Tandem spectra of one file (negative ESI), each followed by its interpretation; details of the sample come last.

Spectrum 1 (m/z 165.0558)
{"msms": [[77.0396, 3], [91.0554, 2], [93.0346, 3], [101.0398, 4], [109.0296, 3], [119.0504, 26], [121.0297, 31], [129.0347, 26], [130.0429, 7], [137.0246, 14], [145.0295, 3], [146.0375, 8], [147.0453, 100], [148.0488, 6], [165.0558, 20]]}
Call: Formula C9H10O3, ion [M-H]-. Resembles Caffeyl alcohol (OCC=Cc1ccc(O)c(O)c1) but not peak for peak; possibly an isomer. Compound class: Cinnamyl alcohols. Collision energy 27.5.
Peak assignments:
91.0554 = C7H7- (C2H2O3 lost)
93.0346 = C6H5O- (C3H4O2 lost)
101.0398 = C8H5- (CH2O2 + H2O lost)
119.0504 = C8H7O- (CH2O2 lost)
129.0347 = C9H5O- (2 H2O lost)
147.0453 = C9H7O2- (H2O lost)
165.0558 = precursor

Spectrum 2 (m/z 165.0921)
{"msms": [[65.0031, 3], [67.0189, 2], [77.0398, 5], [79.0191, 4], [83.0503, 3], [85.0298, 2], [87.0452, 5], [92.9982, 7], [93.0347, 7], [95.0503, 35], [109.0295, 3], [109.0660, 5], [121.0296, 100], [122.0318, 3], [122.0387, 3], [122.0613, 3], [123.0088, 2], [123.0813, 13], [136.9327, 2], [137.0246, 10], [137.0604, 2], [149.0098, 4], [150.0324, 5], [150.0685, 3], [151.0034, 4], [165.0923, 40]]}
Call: Ion formula C10H13O2-; adduct and structure open. Estimated probability 0.99. Collision energy 27.5.
Peak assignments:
77.0398 = C6H5- (C4H8O2 lost)
79.0191 = C5H3O- (C5H10O lost)
87.0452 = C4H7O2- (C6H6 lost)
93.0347 = C6H5O- (C4H8O lost)
95.0503 = C6H7O- (C4H6O lost)
109.0660 = C7H9O- (C3H4O lost)
121.0296 = C7H5O2- (C3H8 lost)
123.0813 = C8H11O- (C2H2O lost)
165.0923 = precursor

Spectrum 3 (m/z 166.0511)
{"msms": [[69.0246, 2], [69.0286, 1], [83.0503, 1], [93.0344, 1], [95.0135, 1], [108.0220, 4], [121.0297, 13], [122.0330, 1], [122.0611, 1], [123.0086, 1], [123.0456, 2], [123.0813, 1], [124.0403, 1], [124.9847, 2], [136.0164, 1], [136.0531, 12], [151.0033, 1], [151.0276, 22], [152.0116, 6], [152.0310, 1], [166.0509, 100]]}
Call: C8H8NO3-; most likely C8H9NO3 as [M-H]-. No structure assigned. Likely class: Phenols. Estimated probability 1.00. Collision energy 27.5.
Peak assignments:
108.0220 = C6H4O2-•
121.0297 = C7H5O2- (CH3NO lost)
122.0611 = C7H8NO- (CO2 lost)
123.0456 = C7H7O2- (HNCO lost)
151.0276 = C7H5NO3-•
166.0509 = precursor
Structure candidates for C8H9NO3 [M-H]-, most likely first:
0.16 4-ethyl-2-nitrophenol, CCc1ccc(O)c([N+](=O)[O-])c1
0.84 something else

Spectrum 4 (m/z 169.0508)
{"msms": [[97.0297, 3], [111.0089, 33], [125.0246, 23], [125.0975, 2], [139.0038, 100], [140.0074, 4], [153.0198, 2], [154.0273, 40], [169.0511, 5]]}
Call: C8H9O4-; most likely C8H10O4 as [M-H]-. No structure assigned. Estimated probability 0.99. Collision energy 27.5.
Peak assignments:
111.0089 = C5H3O3- (C3H6O lost)
125.0246 = C6H5O3- (C2H4O lost)
154.0273 = C7H6O4-•
169.0511 = precursor
Structure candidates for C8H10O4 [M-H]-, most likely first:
0.08 COc1cc(O)cc(OC)c1O
0.06 4,5-dimethoxybenzene-1,3-diol, COc1cc(O)cc(O)c1OC
0.86 something else

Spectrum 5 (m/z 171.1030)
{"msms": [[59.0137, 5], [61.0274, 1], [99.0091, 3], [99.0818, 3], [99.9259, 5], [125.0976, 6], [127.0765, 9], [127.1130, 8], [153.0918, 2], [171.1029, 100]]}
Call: Ion formula C9H15O3-; adduct and structure open. Estimated probability 1.00. Collision energy 27.5.
Peak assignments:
59.0137 = C2H3O2-
99.0091 = C4H3O3- (C5H12 lost)
99.0818 = C6H11O- (C3H4O2 lost)
125.0976 = C8H13O- (CH2O2 lost)
127.0765 = C7H11O2- (C2H4O lost)
127.1130 = C8H15O- (CO2 lost)
153.0918 = C9H13O2- (H2O lost)
171.1029 = precursor

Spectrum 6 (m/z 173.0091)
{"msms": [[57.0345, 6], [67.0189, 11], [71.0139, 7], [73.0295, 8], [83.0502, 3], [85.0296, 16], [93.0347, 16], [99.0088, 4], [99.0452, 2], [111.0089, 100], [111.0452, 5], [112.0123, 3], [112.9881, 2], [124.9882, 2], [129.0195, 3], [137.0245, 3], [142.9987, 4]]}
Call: Ion formula C6H5O6-; adduct and structure open. Estimated probability 0.91. Collision energy 27.5.
Peak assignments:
57.0345 = C3H5O-
67.0189 = C4H3O-
71.0139 = C3H3O2-
73.0295 = C3H5O2- (C3O4 lost)
85.0296 = C4H5O2- (C2O4 lost)
111.0089 = C5H3O3- (CH2O3 lost)
142.9987 = C5H3O5- (CH2O lost)

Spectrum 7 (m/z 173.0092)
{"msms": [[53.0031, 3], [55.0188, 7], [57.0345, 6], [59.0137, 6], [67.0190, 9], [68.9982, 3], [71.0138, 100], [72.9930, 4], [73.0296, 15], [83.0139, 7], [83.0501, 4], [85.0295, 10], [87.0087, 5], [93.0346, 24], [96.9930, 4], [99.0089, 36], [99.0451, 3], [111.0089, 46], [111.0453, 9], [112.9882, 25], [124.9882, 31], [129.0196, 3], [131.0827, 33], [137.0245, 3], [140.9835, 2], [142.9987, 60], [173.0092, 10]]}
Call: [M-H]- of C6H6O6. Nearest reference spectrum Dehydroascorbic acid, O1C(=O)C(=O)C(=O)C1C(O)CO; the fit is partial, so an isomer is as likely. Collision energy 27.5.
Peak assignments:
53.0031 = C3HO-
55.0188 = C3H3O-
57.0345 = C3H5O-
59.0137 = C2H3O2-
67.0190 = C4H3O-
68.9982 = C3HO2-
71.0138 = C3H3O2-
72.9930 = C2HO3-
73.0296 = C3H5O2- (C3O4 lost)
83.0139 = C4H3O2- (C2H2O4 lost)
85.0295 = C4H5O2- (C2O4 lost)
87.0087 = C3H3O3- (C3H2O3 lost)
96.9930 = C4HO3- (C2H4O3 lost)
99.0089 = C4H3O3- (C2H2O3 lost)
111.0089 = C5H3O3- (CH2O3 lost)
112.9882 = C4HO4- (C2H4O2 lost)
129.0196 = C5H5O4- (CO2 lost)
142.9987 = C5H3O5- (CH2O lost)
173.0092 = precursor

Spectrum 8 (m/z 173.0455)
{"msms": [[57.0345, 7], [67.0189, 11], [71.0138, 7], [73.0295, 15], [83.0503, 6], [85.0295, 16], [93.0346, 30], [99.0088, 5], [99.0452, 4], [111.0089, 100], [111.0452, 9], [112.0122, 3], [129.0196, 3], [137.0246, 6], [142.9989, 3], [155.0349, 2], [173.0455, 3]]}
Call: C7H9O5-; most likely C7H10O5 as [M-H]-. No structure assigned. Estimated probability 0.96. Collision energy 27.5.
Peak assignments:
57.0345 = C3H5O-
67.0189 = C4H3O-
71.0138 = C3H3O2-
73.0295 = C3H5O2-
83.0503 = C5H7O- (C2H2O4 lost)
85.0295 = C4H5O2- (C3H4O3 lost)
93.0346 = C6H5O- (CH4O4 lost)
99.0088 = C4H3O3- (C3H6O2 lost)
99.0452 = C5H7O2- (C2H2O3 lost)
111.0089 = C5H3O3- (C2H6O2 lost)
111.0452 = C6H7O2- (CH2O3 lost)
137.0246 = C7H5O3- (2 H2O lost)
173.0455 = precursor
Structure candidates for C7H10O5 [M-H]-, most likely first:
0.38 shikimic acid, O=C(O)C1=CC(O)C(O)C(O)C1
0.05 CC1OC(C(=O)O)=CC(O)C1O
0.57 something else

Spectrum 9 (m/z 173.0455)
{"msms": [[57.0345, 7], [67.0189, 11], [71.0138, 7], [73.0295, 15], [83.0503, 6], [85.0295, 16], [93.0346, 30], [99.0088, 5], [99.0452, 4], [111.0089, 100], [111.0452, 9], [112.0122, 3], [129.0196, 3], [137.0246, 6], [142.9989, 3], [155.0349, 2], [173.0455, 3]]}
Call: C7H9O5-; most likely C7H10O5 as [M-H]-. No structure assigned. Estimated probability 0.95. Collision energy 27.5.
Peak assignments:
57.0345 = C3H5O-
67.0189 = C4H3O-
71.0138 = C3H3O2-
73.0295 = C3H5O2-
83.0503 = C5H7O- (C2H2O4 lost)
85.0295 = C4H5O2- (C3H4O3 lost)
93.0346 = C6H5O- (CH4O4 lost)
99.0088 = C4H3O3- (C3H6O2 lost)
99.0452 = C5H7O2- (C2H2O3 lost)
111.0089 = C5H3O3- (C2H6O2 lost)
111.0452 = C6H7O2- (CH2O3 lost)
137.0246 = C7H5O3- (2 H2O lost)
173.0455 = precursor
Structure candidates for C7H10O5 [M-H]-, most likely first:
0.12 CC1OC(C(=O)O)=CC(O)C1O
0.09 shikimic acid, O=C(O)C1=CC(O)C(O)C(O)C1
0.79 something else

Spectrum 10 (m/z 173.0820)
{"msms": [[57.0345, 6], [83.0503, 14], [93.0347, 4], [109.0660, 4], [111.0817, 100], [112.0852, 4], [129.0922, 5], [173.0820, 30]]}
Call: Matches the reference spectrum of Suberic acid. Formula C8H14O4, ion [M-H]-, structure O=C(O)CCCCCCC(=O)O. Compound class: Lipids and lipid-like molecules > Fatty Acyls. Collision energy 27.5.
Peak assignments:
57.0345 = C3H5O-
83.0503 = C5H7O- (C3H6O3 lost)
109.0660 = C7H9O- (CH2O2 + H2O lost)
111.0817 = C7H11O- (CH2O3 lost)
129.0922 = C7H13O2- (CO2 lost)
173.0820 = precursor

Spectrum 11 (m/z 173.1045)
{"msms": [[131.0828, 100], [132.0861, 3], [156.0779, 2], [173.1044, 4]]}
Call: C6H14N4O2, seen as [M-H]-; assigned to Arginine, NC(N)=NCCCC(N)C(=O)O. Likely class: Carboxylic acids and derivatives. Estimated probability 0.92. Collision energy 27.5.
Peak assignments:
131.0828 = C5H11N2O2- (CH2N2 lost)
173.1044 = precursor
Structure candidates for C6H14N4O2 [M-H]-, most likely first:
0.92 Arginine, NC(N)=NCCCC(N)C(=O)O
0.08 something else

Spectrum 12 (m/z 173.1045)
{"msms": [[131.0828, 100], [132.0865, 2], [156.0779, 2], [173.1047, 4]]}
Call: C6H14N4O2, seen as [M-H]-; assigned to Arginine, NC(N)=NCCCC(N)C(=O)O. Likely class: Carboxylic acids and derivatives. Estimated probability 0.92. Collision energy 27.5.
Peak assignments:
131.0828 = C5H11N2O2- (CH2N2 lost)
173.1047 = precursor
Structure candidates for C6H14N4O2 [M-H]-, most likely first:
0.92 Arginine, NC(N)=NCCCC(N)C(=O)O
0.08 something else

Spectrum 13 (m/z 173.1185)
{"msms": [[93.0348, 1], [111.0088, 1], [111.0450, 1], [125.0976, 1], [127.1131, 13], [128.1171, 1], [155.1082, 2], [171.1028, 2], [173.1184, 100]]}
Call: Ion formula C9H17O3-; adduct and structure open. Estimated probability 1.00. Collision energy 27.5.
Peak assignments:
93.0348 = C6H5O- (C3H12O2 lost)
127.1131 = C8H15O- (CH2O2 lost)
155.1082 = C9H15O2- (H2O lost)
173.1184 = precursor

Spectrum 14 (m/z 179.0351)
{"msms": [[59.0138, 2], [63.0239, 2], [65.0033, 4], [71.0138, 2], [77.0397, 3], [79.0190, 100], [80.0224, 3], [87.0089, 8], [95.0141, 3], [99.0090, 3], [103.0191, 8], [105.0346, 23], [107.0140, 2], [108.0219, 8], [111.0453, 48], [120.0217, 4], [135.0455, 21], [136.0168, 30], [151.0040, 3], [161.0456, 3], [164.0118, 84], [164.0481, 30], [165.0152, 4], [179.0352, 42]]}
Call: Ion formula C9H7O4-; adduct and structure open. Estimated probability 1.00. Collision energy 27.5.
Peak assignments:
79.0190 = C5H3O-
87.0089 = C3H3O3- (C6H4O lost)
105.0346 = C7H5O- (C2H2O3 lost)
135.0455 = C8H7O2- (CO2 lost)
136.0168 = C7H4O3-•
179.0352 = precursor

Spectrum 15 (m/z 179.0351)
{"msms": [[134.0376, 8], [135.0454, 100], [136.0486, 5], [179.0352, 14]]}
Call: Ion formula C9H7O4-; adduct and structure open. Likely class: Cinnamic acids and derivatives. Estimated probability 1.00. Collision energy 27.5.
Peak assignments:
135.0454 = C8H7O2- (CO2 lost)
179.0352 = precursor

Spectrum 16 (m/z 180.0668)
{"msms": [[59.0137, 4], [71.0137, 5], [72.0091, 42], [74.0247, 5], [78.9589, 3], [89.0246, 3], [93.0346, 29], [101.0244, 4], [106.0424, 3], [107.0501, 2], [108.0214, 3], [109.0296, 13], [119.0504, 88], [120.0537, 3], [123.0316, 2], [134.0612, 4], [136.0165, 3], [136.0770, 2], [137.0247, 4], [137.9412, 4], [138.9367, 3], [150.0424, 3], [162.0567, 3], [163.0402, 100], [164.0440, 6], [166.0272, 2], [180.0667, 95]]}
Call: [M-H]- of Tyrosine (C9H11NO3); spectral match. NC(Cc1ccc(O)cc1)C(=O)O The spectrum does not separate it from 3-Hydroxyphenylalanine (NC(Cc1cccc(O)c1)C(=O)O). Class: Organic acids and derivatives > Carboxylic acids and derivatives. Collision energy 27.5.
Peak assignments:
59.0137 = C2H3O2-
72.0091 = C2H2NO2-
74.0247 = C2H4NO2-
93.0346 = C6H5O- (C3H5NO2 lost)
107.0501 = C7H7O- (C2H3NO2 lost)
119.0504 = C8H7O- (CH3NO2 lost)
134.0612 = C8H8NO- (CH2O2 lost)
136.0770 = C8H10NO- (CO2 lost)
162.0567 = C9H8NO2- (H2O lost)
163.0402 = C9H7O3- (NH3 lost)
180.0667 = precursor

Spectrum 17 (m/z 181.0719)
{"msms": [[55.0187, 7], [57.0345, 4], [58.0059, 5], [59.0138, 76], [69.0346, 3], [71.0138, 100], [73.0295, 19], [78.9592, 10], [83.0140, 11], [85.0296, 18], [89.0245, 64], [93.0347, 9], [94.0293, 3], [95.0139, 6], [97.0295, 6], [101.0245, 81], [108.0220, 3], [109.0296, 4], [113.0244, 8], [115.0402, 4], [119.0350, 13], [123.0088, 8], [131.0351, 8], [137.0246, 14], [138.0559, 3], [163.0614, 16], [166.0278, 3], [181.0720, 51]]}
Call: Tentative: Mannitol (C6H14O6, [M-H]-), OCC(O)C(O)C(O)C(O)CO, or a close isomer. No standard was run, so an isomer is possible. Collision energy 27.5.
Peak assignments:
55.0187 = C3H3O-
57.0345 = C3H5O-
59.0138 = C2H3O2-
69.0346 = C4H5O-
71.0138 = C3H3O2-
73.0295 = C3H5O2-
83.0140 = C4H3O2- (C2H10O4 lost)
85.0296 = C4H5O2- (C2H8O4 lost)
89.0245 = C3H5O3- (C3H8O3 lost)
95.0139 = C5H3O2- (CH10O4 lost)
97.0295 = C5H5O2- (CH8O4 lost)
101.0245 = C4H5O3- (C2H8O3 lost)
113.0244 = C5H5O3- (CH8O3 lost)
115.0402 = C5H7O3- (CH6O3 lost)
119.0350 = C4H7O4- (C2H6O2 lost)
131.0351 = C5H7O4- (CH6O2 lost)
163.0614 = C6H11O5- (H2O lost)
181.0720 = precursor

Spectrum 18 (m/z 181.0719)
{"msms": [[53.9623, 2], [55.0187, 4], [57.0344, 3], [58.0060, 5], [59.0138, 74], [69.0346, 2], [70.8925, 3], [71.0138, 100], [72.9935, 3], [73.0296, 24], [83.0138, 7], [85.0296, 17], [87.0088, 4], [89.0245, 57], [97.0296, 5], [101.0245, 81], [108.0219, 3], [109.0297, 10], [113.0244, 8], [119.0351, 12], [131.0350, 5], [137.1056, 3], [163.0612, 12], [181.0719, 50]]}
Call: Tentative: Mannitol (C6H14O6, [M-H]-), OCC(O)C(O)C(O)C(O)CO, or a close isomer. Class: Organic oxygen compounds > Organooxygen compounds. Collision energy 27.5.
Peak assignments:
55.0187 = C3H3O-
57.0344 = C3H5O-
59.0138 = C2H3O2-
69.0346 = C4H5O-
71.0138 = C3H3O2-
73.0296 = C3H5O2-
83.0138 = C4H3O2- (C2H10O4 lost)
85.0296 = C4H5O2- (C2H8O4 lost)
87.0088 = C3H3O3- (C3H10O3 lost)
89.0245 = C3H5O3- (C3H8O3 lost)
97.0296 = C5H5O2- (CH8O4 lost)
101.0245 = C4H5O3- (C2H8O3 lost)
113.0244 = C5H5O3- (CH8O3 lost)
119.0351 = C4H7O4- (C2H6O2 lost)
131.0350 = C5H7O4- (CH6O2 lost)
163.0612 = C6H11O5- (H2O lost)
181.0719 = precursor

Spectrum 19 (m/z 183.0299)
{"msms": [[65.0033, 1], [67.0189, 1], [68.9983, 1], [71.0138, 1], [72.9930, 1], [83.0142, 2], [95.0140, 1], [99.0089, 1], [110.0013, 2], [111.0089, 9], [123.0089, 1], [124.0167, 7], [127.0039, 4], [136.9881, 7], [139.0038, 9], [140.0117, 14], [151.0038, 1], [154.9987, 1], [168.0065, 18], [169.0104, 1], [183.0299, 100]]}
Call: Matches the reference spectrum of Methylgallate. Formula C8H8O5, ion [M-H]-, structure COC(=O)c1cc(O)c(O)c(O)c1. A positional isomer or stereoisomer could give the same spectrum. Compound class: Benzenoids > Benzene and substituted derivatives. Collision energy 27.5.
Peak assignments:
111.0089 = C5H3O3- (C3H4O2 lost)
124.0167 = C6H4O3-•
127.0039 = C5H3O4- (C3H4O lost)
140.0117 = C6H4O4-•
168.0065 = C7H4O5-•
183.0299 = precursor

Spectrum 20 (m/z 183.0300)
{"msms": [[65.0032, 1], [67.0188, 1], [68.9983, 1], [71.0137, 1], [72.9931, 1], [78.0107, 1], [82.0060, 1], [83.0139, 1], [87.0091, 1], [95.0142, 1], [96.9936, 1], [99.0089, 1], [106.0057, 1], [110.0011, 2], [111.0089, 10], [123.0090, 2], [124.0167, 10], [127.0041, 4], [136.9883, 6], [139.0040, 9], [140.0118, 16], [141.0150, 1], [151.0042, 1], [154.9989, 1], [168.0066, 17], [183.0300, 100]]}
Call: Level 2: Methylgallate | C8H8O5 | [M-H]- | COC(=O)c1cc(O)c(O)c(O)c1. Collision energy 27.5.
Peak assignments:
111.0089 = C5H3O3- (C3H4O2 lost)
124.0167 = C6H4O3-•
127.0041 = C5H3O4- (C3H4O lost)
140.0118 = C6H4O4-•
168.0066 = C7H4O5-•
183.0300 = precursor

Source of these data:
Species named by the depositors: Callistemon rigidus
Acquired on: Q Exactive
Study: Reference metabolome of Callistemon rigidus, several tissues, redundant spectra removed
